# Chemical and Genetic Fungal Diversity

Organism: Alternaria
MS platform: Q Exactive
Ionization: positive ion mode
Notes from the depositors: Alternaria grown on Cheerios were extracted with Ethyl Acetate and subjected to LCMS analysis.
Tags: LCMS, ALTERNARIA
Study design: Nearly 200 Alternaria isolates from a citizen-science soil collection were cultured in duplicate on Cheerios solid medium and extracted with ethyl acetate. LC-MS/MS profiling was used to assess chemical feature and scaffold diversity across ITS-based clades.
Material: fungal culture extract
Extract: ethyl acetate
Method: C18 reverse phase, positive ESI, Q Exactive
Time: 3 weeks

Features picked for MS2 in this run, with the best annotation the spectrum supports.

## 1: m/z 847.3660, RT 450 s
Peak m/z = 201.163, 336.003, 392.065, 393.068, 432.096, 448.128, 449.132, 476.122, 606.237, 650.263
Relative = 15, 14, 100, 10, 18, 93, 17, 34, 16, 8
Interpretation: No confident match or formula.

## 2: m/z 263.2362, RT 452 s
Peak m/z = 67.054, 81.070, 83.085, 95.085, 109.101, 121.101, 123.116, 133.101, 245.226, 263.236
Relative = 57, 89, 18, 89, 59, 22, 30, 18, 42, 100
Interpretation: The ion is C18H31O+. (p = 1.00).
Peak formulas, by exact mass: m/z 67.054 C5H7+; m/z 81.070 C6H9+; m/z 83.085 C6H11+; m/z 95.085 C7H11+; m/z 109.101 C8H13+; m/z 123.116 C9H15+; m/z 133.101 C10H13+; m/z 245.226 C18H29+ (H2O lost); m/z 263.236 C18H31O+ (precursor)

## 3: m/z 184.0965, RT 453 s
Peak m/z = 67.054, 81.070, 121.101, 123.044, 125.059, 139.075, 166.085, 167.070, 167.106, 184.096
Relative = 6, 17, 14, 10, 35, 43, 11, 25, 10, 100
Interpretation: Ion C9H14NO3+, likely [M+H]+ of C9H13NO3; structure open. (p = 0.93).
Candidates for C9H13NO3 [M+H]+, with the chance of each: 3-Aipta, CC(=O)C1=C(O)C(C(C)C)NC1=O: 20%; none of these: 80%
Peak formulas, by exact mass: m/z 67.054 C5H7+; m/z 81.070 C6H9+; m/z 123.044 C7H7O2+ (C2H7NO lost); m/z 125.059 C7H9O2+ (C2H5NO lost); m/z 139.075 C8H11O2+ (CH3NO lost); m/z 166.085 C9H12NO2+ (H2O lost); m/z 167.070 C9H11O3+ (NH3 lost); m/z 184.096 C9H14NO3+ (precursor)

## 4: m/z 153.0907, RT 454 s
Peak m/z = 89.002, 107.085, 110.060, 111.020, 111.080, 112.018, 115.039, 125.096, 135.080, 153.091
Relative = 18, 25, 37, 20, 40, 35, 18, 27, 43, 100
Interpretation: The ion is C9H13O2+. (p = 0.97).
Peak formulas, by exact mass: m/z 107.085 C8H11+ (CH2O2 lost); m/z 111.080 C7H11O+ (C2H2O lost); m/z 125.096 C8H13O+ (CO lost); m/z 135.080 C9H11O+ (H2O lost); m/z 153.091 C9H13O2+ (precursor)

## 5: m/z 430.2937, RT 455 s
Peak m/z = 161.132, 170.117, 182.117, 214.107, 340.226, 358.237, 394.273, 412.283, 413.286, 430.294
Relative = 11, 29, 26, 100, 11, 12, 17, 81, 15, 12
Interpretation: [M+H]+ of C26H39NO4; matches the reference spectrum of C1(C)CC(C)CC2C=CC(C3(C)OC3C)C(C(=O)c3c(O)c(C(C)CC)n(C)c3O)C12.
Peak formulas, by exact mass: m/z 161.132 C12H17+; m/z 170.117 C9H16NO2+; m/z 182.117 C10H16NO2+; m/z 214.107 C10H16NO4+; m/z 340.226 C22H30NO2+ (C4H10O2 lost); m/z 358.237 C22H32NO3+ (C4H8O lost); m/z 394.273 C26H36NO2+ (2 H2O lost); m/z 412.283 C26H38NO3+ (H2O lost); m/z 430.294 C26H40NO4+ (precursor)

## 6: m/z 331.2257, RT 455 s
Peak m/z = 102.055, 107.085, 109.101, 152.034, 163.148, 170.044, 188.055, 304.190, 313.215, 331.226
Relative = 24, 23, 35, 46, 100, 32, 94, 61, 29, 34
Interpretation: The ion is C21H31O3+. (p = 0.97).
Peak formulas, by exact mass: m/z 107.085 C8H11+; m/z 109.101 C8H13+; m/z 163.148 C12H19+; m/z 313.215 C21H29O2+ (H2O lost); m/z 331.226 C21H31O3+ (precursor)

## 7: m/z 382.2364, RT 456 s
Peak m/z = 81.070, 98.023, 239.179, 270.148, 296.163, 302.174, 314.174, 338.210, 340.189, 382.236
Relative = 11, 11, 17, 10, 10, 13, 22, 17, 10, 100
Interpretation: The ion is C24H32NO3+. (p = 1.00).
Peak formulas, by exact mass: m/z 81.070 C6H9+; m/z 98.023 C4H4NO2+; m/z 239.179 C18H23+; m/z 270.148 C17H20NO2+; m/z 296.163 C19H22NO2+ (C5H10O lost); m/z 302.174 C18H24NO3+ (C6H8 lost); m/z 314.174 C19H24NO3+ (C5H8 lost); m/z 338.210 C22H28NO2+ (C2H4O lost); m/z 340.189 C21H26NO3+ (C3H6 lost); m/z 382.236 C24H32NO3+ (precursor)

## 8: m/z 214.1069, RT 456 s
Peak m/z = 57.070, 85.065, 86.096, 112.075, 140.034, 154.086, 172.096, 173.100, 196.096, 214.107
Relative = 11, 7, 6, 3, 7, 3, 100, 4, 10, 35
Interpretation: The ion is C10H16NO4+. (p = 1.00).
Peak formulas, by exact mass: m/z 57.070 C4H9+; m/z 85.065 C5H9O+; m/z 86.096 C5H12N+; m/z 140.034 C6H6NO3+ (C4H10O lost); m/z 172.096 C8H14NO3+ (C2H2O lost); m/z 196.096 C10H14NO3+ (H2O lost); m/z 214.107 C10H16NO4+ (precursor)

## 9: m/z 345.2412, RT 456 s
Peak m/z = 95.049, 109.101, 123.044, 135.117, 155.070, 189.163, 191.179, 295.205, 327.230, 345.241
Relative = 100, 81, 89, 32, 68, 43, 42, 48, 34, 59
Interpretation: The ion is C22H33O3+. Likely class: Prenol lipids. (p = 1.00).
Peak formulas, by exact mass: m/z 95.049 C6H7O+; m/z 109.101 C8H13+; m/z 123.044 C7H7O2+; m/z 135.117 C10H15+; m/z 155.070 C8H11O3+; m/z 189.163 C14H21+; m/z 191.179 C14H23+; m/z 295.205 C21H27O+ (CH6O2 lost); m/z 327.230 C22H31O2+ (H2O lost); m/z 345.241 C22H33O3+ (precursor)

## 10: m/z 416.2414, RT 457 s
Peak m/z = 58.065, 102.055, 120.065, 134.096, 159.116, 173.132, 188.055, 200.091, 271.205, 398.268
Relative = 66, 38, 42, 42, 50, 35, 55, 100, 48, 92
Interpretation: Ion C24H34NO5+, likely [M+H]+ of C24H33NO5; structure open. (p = 0.93).
Peak formulas, by exact mass: m/z 58.065 C3H8N+; m/z 102.055 C4H8NO2+; m/z 120.065 C4H10NO3+; m/z 134.096 C9H12N+; m/z 159.116 C12H15+; m/z 173.132 C13H17+; m/z 188.055 C7H10NO5+; m/z 200.091 C9H14NO4+; m/z 271.205 C19H27O+

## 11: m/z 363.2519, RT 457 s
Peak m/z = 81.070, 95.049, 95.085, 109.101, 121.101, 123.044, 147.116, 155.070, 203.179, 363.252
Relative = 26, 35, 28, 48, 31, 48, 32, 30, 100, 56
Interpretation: The ion is C22H35O4+. Likely class: Prenol lipids. (p = 1.00).
Peak formulas, by exact mass: m/z 81.070 C6H9+; m/z 95.049 C6H7O+; m/z 95.085 C7H11+; m/z 109.101 C8H13+; m/z 123.044 C7H7O2+; m/z 147.116 C11H15+; m/z 155.070 C8H11O3+; m/z 203.179 C15H23+; m/z 363.252 C22H35O4+ (precursor)

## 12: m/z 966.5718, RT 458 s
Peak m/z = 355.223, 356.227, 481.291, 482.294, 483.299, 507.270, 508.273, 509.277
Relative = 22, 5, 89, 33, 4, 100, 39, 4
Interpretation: Not annotated.

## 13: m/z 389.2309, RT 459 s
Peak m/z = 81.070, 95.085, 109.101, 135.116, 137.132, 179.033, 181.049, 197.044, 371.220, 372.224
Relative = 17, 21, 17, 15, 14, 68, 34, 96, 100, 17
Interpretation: The ion is C23H33O5+. (p = 0.99).
Peak formulas, by exact mass: m/z 81.070 C6H9+; m/z 95.085 C7H11+; m/z 109.101 C8H13+; m/z 135.116 C10H15+; m/z 137.132 C10H17+; m/z 179.033 C9H7O4+; m/z 181.049 C9H9O4+; m/z 197.044 C9H9O5+; m/z 371.220 C23H31O4+ (H2O lost)

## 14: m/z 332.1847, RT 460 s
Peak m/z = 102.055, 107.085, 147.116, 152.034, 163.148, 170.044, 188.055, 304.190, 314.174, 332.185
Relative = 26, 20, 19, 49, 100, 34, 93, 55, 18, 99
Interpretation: The ion is C19H26NO4+. (p = 1.00).
Peak formulas, by exact mass: m/z 102.055 C4H8NO2+; m/z 107.085 C8H11+; m/z 147.116 C11H15+; m/z 152.034 C7H6NO3+; m/z 163.148 C12H19+; m/z 170.044 C7H8NO4+; m/z 304.190 C18H26NO3+ (CO lost); m/z 314.174 C19H24NO3+ (H2O lost); m/z 332.185 C19H26NO4+ (precursor)

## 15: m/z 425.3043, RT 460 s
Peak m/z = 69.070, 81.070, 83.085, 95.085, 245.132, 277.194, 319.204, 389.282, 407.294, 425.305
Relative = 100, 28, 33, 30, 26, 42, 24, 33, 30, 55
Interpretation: The ion is C28H41O3+. (p = 0.97).
Peak formulas, by exact mass: m/z 69.070 C5H9+; m/z 81.070 C6H9+; m/z 83.085 C6H11+; m/z 95.085 C7H11+; m/z 277.194 C21H25+; m/z 389.282 C28H37O+ (2 H2O lost); m/z 407.294 C28H39O2+ (H2O lost); m/z 425.305 C28H41O3+ (precursor)

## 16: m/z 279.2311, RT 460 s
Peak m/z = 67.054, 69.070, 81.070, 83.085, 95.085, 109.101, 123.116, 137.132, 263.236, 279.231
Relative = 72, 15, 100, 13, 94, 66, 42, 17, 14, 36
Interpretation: The ion is C18H31O2+. Likely class: Fatty Acyls. (p = 1.00).
Peak formulas, by exact mass: m/z 67.054 C5H7+; m/z 69.070 C5H9+; m/z 81.070 C6H9+; m/z 83.085 C6H11+; m/z 95.085 C7H11+; m/z 109.101 C8H13+; m/z 123.116 C9H15+; m/z 137.132 C10H17+; m/z 279.231 C18H31O2+ (precursor)

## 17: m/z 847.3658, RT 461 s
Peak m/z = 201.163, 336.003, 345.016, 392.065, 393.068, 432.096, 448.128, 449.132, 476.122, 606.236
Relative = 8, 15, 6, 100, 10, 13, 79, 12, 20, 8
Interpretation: Unassigned.

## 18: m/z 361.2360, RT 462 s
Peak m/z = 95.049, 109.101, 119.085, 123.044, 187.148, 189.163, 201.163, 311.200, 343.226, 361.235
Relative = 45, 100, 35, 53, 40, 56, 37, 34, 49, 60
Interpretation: The ion is C22H33O4+. Likely class: Prenol lipids. (p = 1.00).
Peak formulas, by exact mass: m/z 95.049 C6H7O+; m/z 109.101 C8H13+; m/z 119.085 C9H11+; m/z 123.044 C7H7O2+; m/z 187.148 C14H19+; m/z 189.163 C14H21+; m/z 201.163 C15H21+; m/z 311.200 C21H27O2+ (CH6O2 lost); m/z 343.226 C22H31O3+ (H2O lost); m/z 361.235 C22H33O4+ (precursor)

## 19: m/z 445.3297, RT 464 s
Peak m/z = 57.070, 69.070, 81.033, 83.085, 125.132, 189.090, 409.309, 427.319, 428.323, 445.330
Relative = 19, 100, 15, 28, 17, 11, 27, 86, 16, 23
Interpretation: The ion is C28H45O4+. (p = 1.00).
Peak formulas, by exact mass: m/z 57.070 C4H9+; m/z 69.070 C5H9+; m/z 81.033 C5H5O+; m/z 83.085 C6H11+; m/z 125.132 C9H17+; m/z 189.090 C12H13O2+; m/z 409.309 C28H41O2+ (2 H2O lost); m/z 427.319 C28H43O3+ (H2O lost); m/z 445.330 C28H45O4+ (precursor)

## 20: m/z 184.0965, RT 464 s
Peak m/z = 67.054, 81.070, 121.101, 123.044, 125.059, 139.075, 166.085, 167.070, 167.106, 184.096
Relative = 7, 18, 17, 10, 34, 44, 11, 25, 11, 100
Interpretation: Ion C9H14NO3+, likely [M+H]+ of C9H13NO3; structure open. (p = 0.93).
Candidates for C9H13NO3 [M+H]+, with the chance of each: 3-Aipta, CC(=O)C1=C(O)C(C(C)C)NC1=O: 20%; none of these: 80%
Peak formulas, by exact mass: m/z 67.054 C5H7+; m/z 81.070 C6H9+; m/z 123.044 C7H7O2+ (C2H7NO lost); m/z 125.059 C7H9O2+ (C2H5NO lost); m/z 139.075 C8H11O2+ (CH3NO lost); m/z 166.085 C9H12NO2+ (H2O lost); m/z 167.070 C9H11O3+ (NH3 lost); m/z 184.096 C9H14NO3+ (precursor)
